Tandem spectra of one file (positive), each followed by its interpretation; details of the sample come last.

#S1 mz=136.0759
large (> 20 %) | 91.0547 [C7H7+ (CH3NO lost)],119.0489 [C8H7O+ (NH3 lost)],136.0754 [C8H10NO+ precursor]
small (≤ 5 %) | 86.0984,106.9635,108.0204,109.0689,112.0865,120.0541,125.0053
The ion is C8H10NO+. Possibly formed in the source. Retention time: 0.6 min.

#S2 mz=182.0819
large (> 20 %) | 123.0438 [C7H7O2+ (C2H5NO lost)],136.0763 [C8H10NO+ (CH2O2 lost)],165.0548 [C9H9O3+ (NH3 lost)],182.0812 [C9H12NO3+ precursor]
medium (5–20 %) | 91.0550 [C7H7+ (C2H5NO3 lost)],119.0495 [C8H7O+ (CH5NO2 lost)],137.0789,147.0442 [C9H7O2+ (H2O + NH3 lost)]
small (≤ 5 %) | 97.9689,124.0472,159.9702,165.0010,166.0581
[M+H]+, C9H11NO3, NC(Cc1ccc(O)cc1)C(=O)O, Tyrosine [level 2] Isomers are not excluded. Retention time: 0.6 min.

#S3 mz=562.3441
large (> 20 %) | 87.0454 [C4H7O2+],89.0605 [C4H9O2+],545.3213 [C24H49O13+ (NH3 lost)],562.3439 [C24H52NO13+ precursor]
medium (5–20 %) | 88.0485,133.0889,177.1130 [C8H17O4+],185.0923,207.0759,219.1226 [C10H19O5+],433.2072,533.8054,546.3188,547.3342,548.3008,559.2911
small (≤ 5 %) | 323.1398,324.1598
The ion is C24H52NO13+. Likely class: Organooxygen compounds. Retention time: 3.4 min.

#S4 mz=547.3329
large (> 20 %) | 89.0600 [C4H9O2+],133.0863,177.1126 [C8H17O4+],547.3328 [C24H51O13+ precursor]
medium (5–20 %) | 87.0441 [C4H7O2+],134.0900,175.0970 [C8H15O4+],221.1389 [C10H21O5+],265.1650 [C12H25O6+],309.1916 [C14H29O7+],503.3068 [C22H47O12+ (C2H4O lost)]
small (≤ 5 %) | 90.0637,131.0706 [C6H11O3+],178.1156,327.2013,353.2173 [C16H33O8+],397.2444 [C18H37O9+],459.2805 [C20H43O11+ (C4H8O2 lost)]
The ion is C24H51O13+. Likely class: Organooxygen compounds. Retention time: 3.1 min.

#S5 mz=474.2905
large (> 20 %) | 87.0449 [C4H7O2+],457.2660 [C20H41O11+ (NH3 lost)],474.2944 [C20H44NO11+ precursor]
medium (5–20 %) | 89.0591 [C4H9O2+],133.0862,177.1121 [C8H17O4+],219.1240 [C10H19O5+],265.1634 [C12H25O6+],458.2624 [C19H40NO11+ (CH4 lost)],459.3059
small (≤ 5 %) | 132.0791,234.8483,351.2065,371.8761,381.1226,417.1578,427.2156,460.2517
Likely formula C20H40O11 ([M+NH4]+, ion C20H44NO11+). Likely class: Organooxygen compounds. Retention time: 3.2 min.
Chance of each structure for C20H40O11 [M+NH4]+: 20% CC(=O)OCCOCCOCCOCCOCCOCCOCCOCCOCCO (in silico); 80% something else

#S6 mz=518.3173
large (> 20 %) | 87.0443 [C4H7O2+],89.0597 [C4H9O2+],133.0869,501.2945 [C22H45O12+ (NH3 lost)],518.3174 [C22H48NO12+ precursor]
medium (5–20 %) | 134.0926,159.0702,175.0963 [C8H15O4+],177.1124 [C8H17O4+],219.1206,221.1325 [C17H17+],228.1136,420.2594 [C20H38NO8+ (C2H10O4 lost)],468.8772,500.3254,502.2924,503.3099,516.2855
Likely formula C22H44O12 ([M+NH4]+, ion C22H48NO12+). Retention time: 3.3 min.
Chance of each structure for C22H44O12 [M+NH4]+: 11% CC(=O)OCCOCCOCCOCCOCCOCCOCCOCCOCCOCCO (in silico); 8% COC(=O)CCOCCOCCOCCOCCOCCOCCOCCOCCOCCO; 81% something else

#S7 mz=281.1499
large (> 20 %) | 136.0768 [C8H10NO+]
medium (5–20 %) | 91.0533,116.0588,119.0519,121.0673,122.0660,133.9705,137.0773,159.0211,161.1073 [C10H13N2+],218.1153,221.0313,223.1015,233.0706,237.1216,263.0652,264.1178,264.9429
Likely formula C14H20N2O4 ([M+H]+, ion C14H21N2O4+). Retention time: 2.0 min.
Chance of each structure for C14H20N2O4 [M+H]+: 22% Tyrosyl-Valine, CC(C)C(NC(=O)C(N)Cc1ccc(O)cc1)C(=O)O; 8% CCCC(NC(=O)C(N)Cc1ccc(O)cc1)C(=O)O (in silico); 70% something else

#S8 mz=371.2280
large (> 20 %) | 89.0601 [C4H9O2+],133.0863,177.1127 [C8H17O4+],371.2283 [C16H35O9+ precursor]
medium (5–20 %) | 134.0894,221.1389 [C10H21O5+],283.1761 [C12H27O7+ (C4H8O2 lost)],327.2017 [C14H31O8+ (C2H4O lost)]
small (≤ 5 %) | 87.0444 [C4H7O2+],90.0636,131.0710,178.1152,195.1224,239.1473,265.1659
The ion is C16H35O9+. Likely class: Organooxygen compounds. Retention time: 2.7 min.

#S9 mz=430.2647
large (> 20 %) | 87.0447 [C4H7O2+],89.0609 [C4H9O2+],133.0867,413.2377 [C18H37O10+ (NH3 lost)],430.2632
medium (5–20 %) | 103.0395 [C4H7O3+],175.1005,177.1150 [C11H15NO+•],191.0728,219.1210,254.1399,263.1481,327.1993,381.1570,413.1941,414.2328 [C17H36NO10+ (CH4 lost)],420.7217,428.2569
Likely formula C18H36O10 ([M+NH4]+, ion C18H40NO10+). Retention time: 3.1 min.
Chance of each structure for C18H36O10 [M+NH4]+: 20% CC(=O)OCCOCCOCCOCCOCCOCCOCCOCCO (in silico); 80% something else

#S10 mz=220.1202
large (> 20 %) | 148.0628 [C6H6N5+ (C4H8O lost)],220.1197 [C10H14N5O+ precursor]
small (≤ 5 %) | 84.9579,86.0973,94.0328,118.0886,119.0369 [C7H5NO+•],136.0627 [C5H6N5+ (C5H8O lost)],143.0452,149.0593 [C7H7N3O+•],157.0797,162.0785 [C7H8N5+ (C3H6O lost)],173.1259,174.1235,176.1033,199.9984,201.1298,204.9605
Likely formula C10H13N5O ([M+H]+, ion C10H14N5O+). Likely class: Imidazopyrimidines. Retention time: 0.7 min.
Chance of each structure for C10H13N5O [M+H]+: 35% Zeatin, CC(=CCNc1nc[nH]c2ncnc1-2)CO; 65% something else

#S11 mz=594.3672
large (> 20 %) | 87.0438 [C4H7O2+],89.0602 [C4H9O2+],103.0391 [C4H7O3+],133.0865,177.1104,221.1367,539.2720,575.2885,591.3586,592.3184,594.3697 [C25H56NO14+ precursor]
medium (5–20 %) | 131.0741,134.0891,175.0987 [C11H13NO+•],265.1639 [C12H25O6+],427.2545,481.2603,540.2728
Likely formula C25H52O14 ([M+NH4]+, ion C25H56NO14+). Retention time: 3.1 min.

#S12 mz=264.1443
large (> 20 %) | 86.0969 [C5H12N+],132.1021 [C6H14NO2+],200.1300 [C10H18NO3+ (CH2O2 + H2O lost)],246.1322
medium (5–20 %) | 87.0994,131.0579,134.1111,218.1384 [C10H20NO4+ (CH2O2 lost)],228.1208
small (≤ 5 %) | 122.0699,144.0522,161.0515,161.9591,179.0176,182.1191 [C10H16NO2+ (CH6O4 lost)],200.1604,210.1113,247.1383
Likely formula C11H21NO6 ([M+H]+, ion C11H22NO6+). Retention time: 0.6 min.
Chance of each structure for C11H21NO6 [M+H]+: 8% CC(C)CC(NCC(=O)C(O)C(O)CO)C(=O)O; 3% CC(C)CC(NC1OC(CO)C(O)C1O)C(=O)O (in silico); 3% CC(C)CC(NC(=O)CC(O)C(O)CO)C(=O)O (in silico); 86% something else

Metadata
Organism or sample type: Homo sapiens
Instrument: maXis
Study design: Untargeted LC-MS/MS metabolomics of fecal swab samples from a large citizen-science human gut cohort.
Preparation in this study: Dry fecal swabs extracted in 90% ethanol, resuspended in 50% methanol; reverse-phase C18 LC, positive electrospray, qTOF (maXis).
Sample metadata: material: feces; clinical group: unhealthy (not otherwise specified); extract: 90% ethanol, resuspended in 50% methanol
Data set: AmericanGut3K dataset
Keywords: Fecal
